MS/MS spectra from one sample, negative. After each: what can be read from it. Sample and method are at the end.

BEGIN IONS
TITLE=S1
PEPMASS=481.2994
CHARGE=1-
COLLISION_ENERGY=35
96.9598 85 HO4S-
152.9955 3
481.2988 100 precursor
END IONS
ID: Likely formula C27H46O5S ([M-H]-, ion C27H45O5S-). Estimated probability 1.00. RT = 11.6 min.
Structure candidates for C27H46O5S [M-H]-, most likely first: larsucosterol, CC(CCCC(C)(C)O)C1CCC2C3CC=C4CC(OS(=O)(=O)O)CCC4(C)C3CCC12C: 0.45; CC(C)CCCC(C)C1CCC2C3CC4OC45CC(OS(=O)(=O)O)CCC5(C)C3CCC12C: 0.07; hydroxycholesterol 3-sulfate, CC(C)C(O)CCC(C)C1CCC2C3CC=C4CC(OS(=O)(=O)O)CCC4(C)C3CCC12C: 0.05; hydroxycholesterol 24-sulfate, CC(C)C(CCC(C)C1CCC2C3CC=C4CC(O)CCC4(C)C3CCC12C)OS(=O)(=O)O: 0.04; CC(C)CCCC(C)C1CCC2C3C(O)C=C4CC(OS(=O)(=O)O)CCC4(C)C3CCC12C: 0.04; something else: 0.35

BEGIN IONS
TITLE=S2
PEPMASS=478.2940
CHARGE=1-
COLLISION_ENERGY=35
78.9588 26 O3P-
140.0114 9 C2H7NO4P-
152.9957 3
196.0377 18 C5H11NO5P-
214.0483 3
281.2484 100 C18H33O2-
281.2839 5 C19H37O-
478.2928 22 precursor
END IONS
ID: LPE 18:1, C23H46NO7P, [M-H]-; lysophosphatidylethanolamine by its class-specific fragments. The chain is known only by its carbons and double bonds. RT = 11.6 min

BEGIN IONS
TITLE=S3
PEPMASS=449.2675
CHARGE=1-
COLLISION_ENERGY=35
78.9588 10 O3P-
110.9850 7 CH4O4P-
167.0112 11 C4H8O5P-
185.0219 3
281.2484 100 C18H33O2-
449.2672 18 precursor
END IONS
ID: Likely formula C22H43O7P ([M-H]-, ion C22H42O7P-). Estimated probability 0.98. RT = 11.6 min.
Structure candidates for C22H43O7P [M-H]-, most likely first: CCCCCCCCC=CCCCCCCCC(=O)OCC(O)COP(=O)(O)OC: 0.47; CCCCCCCCC=CCCCCCCCC(=O)OC(CO)COP(=O)(O)OC: 0.17; (2-methoxy-3-phosphonooxypropyl) (Z)-octadec-9-enoate, CCCCCCCCC=CCCCCCCCC(=O)OCC(COP(=O)(O)O)OC: 0.04; something else: 0.32

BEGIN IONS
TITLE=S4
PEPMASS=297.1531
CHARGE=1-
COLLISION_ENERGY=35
170.0040 2
183.0119 50 C8H7O3S-
184.0198 8 C8H8O3S-•
197.0276 2 C9H9O3S-
297.1528 100 precursor
END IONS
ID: Composition C16H25O3S-; not identified further. Estimated probability 1.00. RT = 11.6 min

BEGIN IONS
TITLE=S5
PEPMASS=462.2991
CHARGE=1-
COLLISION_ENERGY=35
78.9588 94 O3P-
122.0009 4 C2H5NO3P-
140.0115 43 C2H7NO4P-
152.9954 6 C3H6O5P-
196.0378 51 C5H11NO5P-
265.2535 24 C18H33O-
401.2458 6 C21H38O5P- (loss of C2H7NO)
462.2987 100 precursor
END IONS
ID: Composition C23H45NO6P-; not identified further. Estimated probability 1.00. RT = 11.6 min

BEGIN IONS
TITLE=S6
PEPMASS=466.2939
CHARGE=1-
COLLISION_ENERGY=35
61.9881 16
65.8880 3
78.9588 25 O3P-
96.9599 21
140.0116 9 C2H7NO4P-
152.9957 18 C3H6O5P-
196.0381 10 C5H11NO5P-
214.0485 3
226.8958 4
269.2485 100 C17H33O2-
452.1025 3
462.2984 13
466.2936 18 precursor
END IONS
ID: lysophosphatidylethanolamine; LPE 17:0; C22H46NO7P; [M-H]-. RT = 11.6 min

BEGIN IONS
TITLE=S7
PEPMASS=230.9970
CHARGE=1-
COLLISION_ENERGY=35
92.0264 22 C6H4O-•
136.0163 14 C7H4O3-•
151.0397 100 C8H7O3- (loss of SO3)
230.9965 6 precursor
END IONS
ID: Likely formula C8H8O6S ([M-H]-, ion C8H7O6S-). Estimated probability 0.99. RT = 11.7 min.
Structure candidates for C8H8O6S [M-H]-, most likely first: methyl-4-hydroxybenzoate O-sulfate, COC(=O)c1ccc(OS(=O)(=O)O)cc1: 0.49; Vanillin-4-sulfate, COc1cc(C=O)ccc1OS(=O)(=O)O: 0.04; COC(=O)c1cccc(OS(=O)(=O)O)c1 (in silico): 0.03; something else: 0.44

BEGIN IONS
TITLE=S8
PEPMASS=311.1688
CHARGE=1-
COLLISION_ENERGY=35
146.9609 6
174.9558 8
183.0119 43 C8H7O3S-
184.0199 6 C8H8O3S-•
197.0276 2 C9H9O3S-
311.1685 100 precursor
END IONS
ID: Composition C17H27O3S-; not identified further. Estimated probability 1.00. RT = 11.7 min

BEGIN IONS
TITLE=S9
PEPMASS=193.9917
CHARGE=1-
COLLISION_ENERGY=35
56.9802 13 C2HS-
90.0346 98 C6H4N-
102.9332 5
104.9289 8
118.0298 4 C7H4NO- (loss of CO2S)
122.0066 13 C6H4NS- (loss of C2O3)
150.0016 100 C7H4NOS- (loss of CO2)
193.9914 25 precursor
END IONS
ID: Likely formula C8H5NO3S ([M-H]-, ion C8H4NO3S-). Estimated probability 0.98. RT = 11.7 min

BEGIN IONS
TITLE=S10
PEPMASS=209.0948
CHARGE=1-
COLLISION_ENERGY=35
59.0135 5
78.9587 100 O3P-
89.9254 4
153.0317 11 C4H10O4P- (loss of C4H8)
178.9109 7
209.0946 23 precursor
END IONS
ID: Likely formula C8H19O4P ([M-H]-, ion C8H18O4P-). Estimated probability 0.94. RT = 11.7 min.
Structure candidates for C8H19O4P [M-H]-, most likely first: Di-n-butyl phosphate, CCCCOP(=O)(O)OCCCC: 0.35; bis(2-methylpropyl) hydrogen phosphate, CC(C)COP(=O)(O)OCC(C)C: 0.09; ditert-butyl hydrogen phosphate, CC(C)(C)OP(=O)(O)OC(C)(C)C: 0.04; something else: 0.52

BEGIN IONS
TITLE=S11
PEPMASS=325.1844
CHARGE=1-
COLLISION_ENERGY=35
183.0119 43 C8H7O3S-
184.0199 6 C8H8O3S-•
197.0275 2 C9H9O3S-
325.1842 100 precursor
END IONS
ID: Composition C18H29O3S-; not identified further. Estimated probability 1.00. RT = 11.7 min

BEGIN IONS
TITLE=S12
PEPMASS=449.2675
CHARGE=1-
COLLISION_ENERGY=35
78.9587 9 O3P-
110.9849 7 CH4O4P-
167.0114 11 C4H8O5P-
185.0218 3
281.2484 100 C18H33O2-
449.2671 18 precursor
END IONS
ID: Composition C22H42O7P-; not identified further. Estimated probability 0.99. RT = 11.7 min

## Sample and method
Source: Homo sapiens
MS platform: Thermo Fusion Tribrid Orbitrap
Treatment: before FMT-AID
Material: colon biopsy
Clinical group: ulcerative colitis
Run details: chromatography: Reversed phase; ACQUITY UPLC CSH C18 (100 x 1 mm, 1.7 um); sample source: Biopsy; factor: Pre-FMT
Dataset: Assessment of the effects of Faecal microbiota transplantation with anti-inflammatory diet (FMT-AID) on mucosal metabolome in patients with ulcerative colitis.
